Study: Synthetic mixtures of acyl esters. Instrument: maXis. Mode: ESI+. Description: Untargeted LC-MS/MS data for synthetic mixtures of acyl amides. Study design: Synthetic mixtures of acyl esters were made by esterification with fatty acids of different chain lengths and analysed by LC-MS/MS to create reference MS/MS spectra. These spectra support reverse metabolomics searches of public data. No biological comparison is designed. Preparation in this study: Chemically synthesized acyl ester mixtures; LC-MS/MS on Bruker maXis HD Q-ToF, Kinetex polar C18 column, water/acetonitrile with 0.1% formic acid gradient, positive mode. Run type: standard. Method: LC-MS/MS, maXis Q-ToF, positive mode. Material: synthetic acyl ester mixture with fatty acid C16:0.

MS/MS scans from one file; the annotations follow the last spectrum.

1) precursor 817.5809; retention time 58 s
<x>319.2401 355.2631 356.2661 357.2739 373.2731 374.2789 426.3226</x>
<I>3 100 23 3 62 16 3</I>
<annotation>"" "C24H35O2+" "" "" "C24H37O3+" "" ""</annotation>
2) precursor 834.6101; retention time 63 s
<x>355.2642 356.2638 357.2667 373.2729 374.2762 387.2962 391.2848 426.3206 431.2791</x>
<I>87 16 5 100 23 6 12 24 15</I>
<annotation>"" "" "" "C24H37O3+" "" "" "C24H39O4+" "C24H44NO5+" "C26H39O5+"</annotation>
3) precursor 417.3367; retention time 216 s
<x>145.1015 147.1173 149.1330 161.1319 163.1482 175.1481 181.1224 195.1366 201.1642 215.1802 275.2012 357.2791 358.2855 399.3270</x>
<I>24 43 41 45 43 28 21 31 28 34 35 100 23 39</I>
<annotation>"C11H13+" "C11H15+" "C11H17+" "C12H17+" "C12H19+" "C13H19+" "C11H17O2+" "" "C15H21+" "C16H23+" "C18H27O2+ (loss of C9H18O)" "C24H37O2+ (loss of C3H8O)" "C24H38O2+•" ""</annotation>
4) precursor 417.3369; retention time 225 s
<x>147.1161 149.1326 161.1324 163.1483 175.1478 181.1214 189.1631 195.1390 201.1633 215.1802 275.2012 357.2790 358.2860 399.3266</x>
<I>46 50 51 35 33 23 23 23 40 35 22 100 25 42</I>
<annotation>"C11H15+" "C11H17+" "C12H17+" "C12H19+" "C13H19+" "C11H17O2+" "C14H21+" "" "C15H21+" "" "C18H27O2+ (loss of C9H18O)" "C24H37O2+ (loss of C3H8O)" "C24H38O2+•" "C27H43O2+ (loss of H2O)"</annotation>
5) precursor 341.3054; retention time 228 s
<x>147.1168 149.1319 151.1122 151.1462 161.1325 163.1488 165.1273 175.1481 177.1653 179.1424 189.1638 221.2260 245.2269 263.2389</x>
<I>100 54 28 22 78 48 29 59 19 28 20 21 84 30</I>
<annotation>"C11H15+ (loss of C10H26O3)" "C11H17+ (loss of C10H24O3)" "C10H15O+ (loss of C11H26O2)" "" "C12H17+ (loss of C9H24O3)" "C12H19+ (loss of C9H22O3)" "C11H17O+ (loss of C10H24O2)" "C13H19+ (loss of C8H22O3)" "" "C12H19O+ (loss of C9H22O2)" "" "C16H29+ (loss of C5H12O3)" "C18H29+ (loss of C3H12O3)" ""</annotation>
6) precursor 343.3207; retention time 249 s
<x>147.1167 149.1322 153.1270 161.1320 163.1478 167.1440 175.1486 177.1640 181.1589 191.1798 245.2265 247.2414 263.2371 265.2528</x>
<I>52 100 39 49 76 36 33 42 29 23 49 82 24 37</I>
<annotation>"C11H15+ (loss of C10H28O3)" "C11H17+ (loss of C10H26O3)" "C10H17O+ (loss of C11H26O2)" "C12H17+ (loss of C9H26O3)" "C12H19+ (loss of C9H24O3)" "" "C13H19+ (loss of C8H24O3)" "C13H21+ (loss of C8H22O3)" "C12H21O+ (loss of C9H22O2)" "" "C18H29+ (loss of C3H14O3)" "C18H31+ (loss of C3H12O3)" "C18H31O+ (loss of C3H12O2)" "C18H33O+ (loss of C3H10O2)"</annotation>
7) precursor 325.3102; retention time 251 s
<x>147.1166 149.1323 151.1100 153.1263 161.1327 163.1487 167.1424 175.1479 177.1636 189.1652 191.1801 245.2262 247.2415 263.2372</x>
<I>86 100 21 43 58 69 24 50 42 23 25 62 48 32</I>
<annotation>"C11H15+ (loss of C10H26O2)" "C11H17+ (loss of C10H24O2)" "" "C10H17O+ (loss of C11H24O)" "C12H17+ (loss of C9H24O2)" "C12H19+ (loss of C9H22O2)" "C11H19O+ (loss of C10H22O)" "C13H19+ (loss of C8H22O2)" "C13H21+ (loss of C8H20O2)" "" "" "C18H29+ (loss of C3H12O2)" "C18H31+ (loss of C3H10O2)" "C18H31O+ (loss of C3H10O)"</annotation>
8) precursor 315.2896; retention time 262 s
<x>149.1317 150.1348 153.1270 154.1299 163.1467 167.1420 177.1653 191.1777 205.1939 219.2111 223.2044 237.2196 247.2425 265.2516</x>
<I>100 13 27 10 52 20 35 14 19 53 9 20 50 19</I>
<annotation>"C11H17+ (loss of C8H22O3)" "" "C10H17O+ (loss of C9H22O2)" "" "" "C11H19O+ (loss of C8H20O2)" "" "" "" "C16H27+ (loss of C3H12O3)" "" "" "C18H31+ (loss of CH8O3)" "C18H33O+ (loss of CH6O2)"</annotation>

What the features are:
1 (817.5809): Tentative composition C48H81O10+.
Ranked candidates for C24H40O5 [2M+H]+: cholic acid, CC(CCC(=O)O)C1CCC2C3C(O)CC4CC(O)CCC4(C)C3CC(O)C12C 0.30; something else 0.70
2 (834.6101): Ion formula C48H84NO10+; adduct and structure open. Likely class: Steroids and steroid derivatives.
3 (417.3367): Ion formula C27H45O3+; adduct and structure open. Likely class: Steroids and steroid derivatives.
Ranked candidates for C27H46O4 [M+H-H2O]+: CC(C)OC(=O)CCC(C)C1CCC2C3CC(O)C4CC(O)CCC4(C)C3CCC12C (in silico) 0.12; CC(C)OC(=O)CCC(C)C1CCC2C3C(O)CC4CC(O)CCC4(C)C3CCC12C 0.12; CC(C)OC1CC2CC(O)CCC2(C)C2CCC3(C)C(C(C)CCC(=O)O)CCC3C12 0.06; something else 0.70
4 (417.3369): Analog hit: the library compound | CC(CCC(=O)O)C1CCC2C3CCC4C(O)C(O)CCC4(C)C3CCC12C | [M+H-H2O]+ | delta +42.0470 | +C3H6. That gives C27H45O3+. The scaffold is a hypothesis.
5 (341.3054): Ion C21H41O3+, likely [M+H]+ of C21H40O3; structure open. Likely class: Fatty Acyls.
Ranked candidates for C21H40O3 [M+H]+: 12-propan-2-yloxyoctadec-9-enoic acid, CCCCCCC(CC=CCCCCCCCC(=O)O)OC(C)C 0.10; something else 0.90
6 (343.3207): Ion C21H43O3+, likely [M+H]+ of C21H42O3; structure open. Likely class: Fatty Acyls.
7 (325.3102): Ion C21H41O2+, likely [M+H]+ of C21H40O2; structure open. Likely class: Fatty Acyls.
8 (315.2896): Ion C19H39O3+, likely [M+H]+ of C19H38O3; structure open.
